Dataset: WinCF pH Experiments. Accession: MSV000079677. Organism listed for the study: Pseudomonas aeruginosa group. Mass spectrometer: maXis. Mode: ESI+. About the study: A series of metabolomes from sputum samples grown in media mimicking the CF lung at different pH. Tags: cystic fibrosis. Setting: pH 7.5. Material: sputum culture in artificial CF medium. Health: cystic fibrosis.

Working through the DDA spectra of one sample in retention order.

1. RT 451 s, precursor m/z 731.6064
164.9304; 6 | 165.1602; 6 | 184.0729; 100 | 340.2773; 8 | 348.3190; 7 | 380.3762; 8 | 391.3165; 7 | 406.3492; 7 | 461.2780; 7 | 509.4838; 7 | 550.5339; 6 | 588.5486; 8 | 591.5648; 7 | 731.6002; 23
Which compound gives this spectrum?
SM 36:1;O2, C41H83N2O6P, [M+H]+; sphingomyelin by its class-specific fragments. Only the total of carbons and double bonds is known.
Peaks:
- 184.0729: C5H15NO4P+
- 550.5339: C39H68N+
- 588.5486: C35H75NO3P+
- 731.6002: C41H84N2O6P+ precursor

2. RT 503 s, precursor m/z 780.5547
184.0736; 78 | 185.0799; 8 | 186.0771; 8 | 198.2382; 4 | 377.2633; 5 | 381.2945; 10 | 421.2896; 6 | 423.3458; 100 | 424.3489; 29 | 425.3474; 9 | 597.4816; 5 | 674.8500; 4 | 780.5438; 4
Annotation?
Level 3: PC 36:5 | C44H78NO8P | [M+H]+.
Peaks:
- 184.0736: C5H15NO4P+
- 421.2896: C32H37+
- 423.3458: C26H47O4+
- 780.5438: C44H79NO8P+ precursor

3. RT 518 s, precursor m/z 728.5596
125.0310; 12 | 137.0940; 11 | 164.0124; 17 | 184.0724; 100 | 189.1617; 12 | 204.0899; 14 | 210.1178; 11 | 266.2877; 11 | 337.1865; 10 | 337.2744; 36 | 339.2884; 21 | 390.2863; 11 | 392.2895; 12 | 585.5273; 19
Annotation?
Ion formula probably C41H79NO7P+. Class: Glycerophospholipids.
Peaks:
- 184.0724: C5H15NO4P+
- 337.2744: C21H37O3+
- 339.2884: C21H39O3+
- 392.2895: C20H43NO4P+
- 585.5273: C39H69O3+

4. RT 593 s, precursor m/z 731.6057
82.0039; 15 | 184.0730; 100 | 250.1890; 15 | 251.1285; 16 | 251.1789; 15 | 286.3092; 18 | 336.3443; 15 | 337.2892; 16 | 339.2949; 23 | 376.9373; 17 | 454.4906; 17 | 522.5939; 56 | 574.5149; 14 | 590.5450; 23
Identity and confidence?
SM 36:1;O2, C41H83N2O6P, [M+H]+; sphingomyelin by its class-specific fragments.
Peaks:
- 82.0039: C4H2O2+•
- 184.0730: C5H15NO4P+
- 251.1789: C19H23+
- 286.3092: C18H40NO+
- 337.2892: C25H37+
- 522.5939: C36H76N+

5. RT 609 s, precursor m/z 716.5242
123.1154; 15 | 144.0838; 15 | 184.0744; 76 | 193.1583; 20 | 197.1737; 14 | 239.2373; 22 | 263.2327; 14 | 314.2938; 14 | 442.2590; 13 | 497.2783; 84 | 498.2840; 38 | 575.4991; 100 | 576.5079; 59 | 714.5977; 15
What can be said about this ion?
Ion formula C39H75NO8P+; adduct and structure open. Class: Glycerophospholipids.
Peaks:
- 184.0744: C12H10NO+
- 193.1583: C13H21O+
- 239.2373: C16H31O+
- 575.4991: C37H67O4+
- 576.5079: C33H71NO4P+

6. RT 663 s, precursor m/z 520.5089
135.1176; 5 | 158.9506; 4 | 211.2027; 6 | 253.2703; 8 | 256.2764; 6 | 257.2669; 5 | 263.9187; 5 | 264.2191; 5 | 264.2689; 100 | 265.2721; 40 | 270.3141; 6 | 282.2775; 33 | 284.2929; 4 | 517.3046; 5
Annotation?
[M+H-H2O]+ of Cer 18:1;O2/16:0, C34H67NO3 (rule-based lipid annotation).
Peaks:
- 135.1176: C10H15+
- 264.2689: C18H34N+
- 270.3141: C18H40N+
- 282.2775: C18H36NO+
- 284.2929: C18H38NO+

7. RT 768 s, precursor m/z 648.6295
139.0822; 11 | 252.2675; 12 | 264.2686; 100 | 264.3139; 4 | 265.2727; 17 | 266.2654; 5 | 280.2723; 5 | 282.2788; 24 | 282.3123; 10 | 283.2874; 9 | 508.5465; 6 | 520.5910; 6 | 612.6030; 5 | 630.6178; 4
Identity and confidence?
Fragments are those of a ceramide. Mass fits Cer 18:1;O2/24:1, C42H81NO3, as [M+H]+.
Peaks:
- 252.2675: C17H34N+
- 264.2686: C18H34N+
- 282.2788: C18H36NO+
- 508.5465: C34H70NO+
- 612.6030: C42H78NO+ loss of 2 H2O
- 630.6178: C42H80NO2+ loss of H2O
